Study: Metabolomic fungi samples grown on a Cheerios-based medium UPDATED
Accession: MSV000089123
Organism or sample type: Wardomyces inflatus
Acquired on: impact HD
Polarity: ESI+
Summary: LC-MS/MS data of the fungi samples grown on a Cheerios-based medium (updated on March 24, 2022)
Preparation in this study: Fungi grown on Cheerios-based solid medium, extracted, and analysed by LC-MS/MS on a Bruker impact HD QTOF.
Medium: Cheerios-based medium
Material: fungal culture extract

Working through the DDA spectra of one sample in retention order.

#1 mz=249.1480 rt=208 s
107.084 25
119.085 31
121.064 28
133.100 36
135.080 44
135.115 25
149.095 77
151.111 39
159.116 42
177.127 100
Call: The ion is C15H21O3+. (p = 1.00).
Annotated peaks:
  m/z 177.127 C12H17O+ (C3H4O2 lost)
  m/z 159.116 C12H15+ (C3H6O3 lost)
  m/z 151.111 C10H15O+ (C5H6O2 lost)
  m/z 149.095 C10H13O+
  m/z 135.115 C10H15+
  m/z 135.080 C9H11O+
  m/z 133.100 C10H13+
  m/z 121.064 C8H9O+
  m/z 119.085 C9H11+
  m/z 107.084 C8H11+

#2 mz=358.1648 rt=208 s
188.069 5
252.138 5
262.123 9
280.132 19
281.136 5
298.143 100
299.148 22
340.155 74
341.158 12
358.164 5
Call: The ion is C20H24NO5+. (p = 0.99).
Annotated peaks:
  m/z 358.164 C20H24NO5+ (precursor)
  m/z 340.155 C20H22NO4+ (H2O lost)
  m/z 298.143 C18H20NO3+ (C2H4O2 lost)
  m/z 280.132 C18H18NO2+ (C2H6O3 lost)
  m/z 262.123 C18H16NO+ (C2H8O4 lost)
  m/z 252.138 C17H18NO+
  m/z 188.069 C11H10NO2+

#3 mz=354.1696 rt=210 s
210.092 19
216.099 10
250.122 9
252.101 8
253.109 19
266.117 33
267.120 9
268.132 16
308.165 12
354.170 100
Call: The ion is C21H24NO4+. (p = 0.98).
Annotated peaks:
  m/z 354.170 C21H24NO4+ (precursor)
  m/z 308.165 C20H22NO2+ (CH2O2 lost)
  m/z 268.132 C17H18NO2+ (C4H6O2 lost)
  m/z 266.117 C17H16NO2+ (C4H8O2 lost)
  m/z 253.109 C16H15NO2+•
  m/z 252.101 C16H14NO2+
  m/z 250.122 C17H16NO+
  m/z 210.092 C14H12NO+

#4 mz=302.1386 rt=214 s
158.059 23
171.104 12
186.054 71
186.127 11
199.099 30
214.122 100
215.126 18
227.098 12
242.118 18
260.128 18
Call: Likely formula C17H19NO4 ([M+H]+, ion C17H20NO4+). (p = 0.94).
Annotated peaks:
  m/z 260.128 C15H18NO3+ (C2H2O lost)
  m/z 242.118 C15H16NO2+ (C2H4O2 lost)
  m/z 214.122 C14H16NO+ (C3H4O3 lost)
  m/z 199.099 C13H13NO+•
  m/z 186.127 C13H16N+
  m/z 186.054 C11H8NO2+
  m/z 171.104 C12H13N+•
  m/z 158.059 C10H8NO+
Structure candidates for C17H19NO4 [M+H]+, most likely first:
  Psganpene C, CC(=O)OC1C(=O)C=C2C=C3NC(=O)C(C)=C3CC2(C)C1C (0.30)
  CC(=O)OC(C(=O)c1ccc2cc(C)ncc2c1O)C(C)C (in silico) (0.07)
  something else (0.63)

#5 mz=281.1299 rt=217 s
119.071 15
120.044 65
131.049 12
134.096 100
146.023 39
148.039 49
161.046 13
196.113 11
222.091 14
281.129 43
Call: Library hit: cyclopeptine; C17H16N2O2; [M+H]+; CN1C(=O)c2ccccc2NC(=O)C1Cc1ccccc1.
Annotated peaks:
  m/z 281.129 C17H17N2O2+ (precursor)
  m/z 222.091 C15H12NO+ (C2H5NO lost)
  m/z 196.113 C14H14N+ (C3H3NO2 lost)
  m/z 161.046 C9H7NO2+•
  m/z 148.039 C8H6NO2+
  m/z 134.096 C9H12N+
  m/z 131.049 C9H7O+
  m/z 120.044 C7H6NO+

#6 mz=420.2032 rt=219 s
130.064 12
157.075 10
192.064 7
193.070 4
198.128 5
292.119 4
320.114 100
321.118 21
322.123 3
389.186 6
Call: Likely formula C23H25N5O3 ([M+H]+, ion C23H26N5O3+). (p = 0.99).
Annotated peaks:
  m/z 320.114 C17H14N5O2+
  m/z 198.128 C14H16N+
  m/z 157.075 C10H9N2+
  m/z 130.064 C9H8N+
Structure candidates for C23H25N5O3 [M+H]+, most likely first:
  roquefortine F, C=CC(C)(C)C12CC3C(O)=NC(=Cc4c[nH]cn4)C(=O)N3C1N(OC)c1ccccc12 (0.21)
  Roquefortine I, C=CC(C)(C)C12CC3(OC)C(=O)NC(=Cc4cnc[nH]4)C(=O)N3C1Nc1ccccc12 (0.17)
  something else (0.62)

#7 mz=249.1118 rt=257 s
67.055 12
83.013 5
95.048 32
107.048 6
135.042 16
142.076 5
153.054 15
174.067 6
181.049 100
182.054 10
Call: The ion is C14H17O4+. (p = 1.00).
Annotated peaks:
  m/z 181.049 C9H9O4+ (C5H8 lost)
  m/z 153.054 C8H9O3+ (C6H8O lost)
  m/z 95.048 C6H7O+
  m/z 83.013 C4H3O2+
  m/z 67.055 C5H7+

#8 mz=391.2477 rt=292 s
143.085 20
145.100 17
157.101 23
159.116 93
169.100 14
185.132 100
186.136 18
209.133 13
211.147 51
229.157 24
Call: Mevastatin, C23H34O5, [M+H]+, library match (level 2). SMILES CCC(C)C(=O)OC1CCC=C2C=CC(C)C(CCC3CC(O)CC(=O)O3)C21 A positional isomer or stereoisomer could give the same spectrum.
Annotated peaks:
  m/z 229.157 C16H21O+
  m/z 211.147 C16H19+
  m/z 209.133 C16H17+
  m/z 185.132 C14H17+
  m/z 169.100 C13H13+
  m/z 159.116 C12H15+
  m/z 157.101 C12H13+
  m/z 145.100 C11H13+
  m/z 143.085 C11H11+
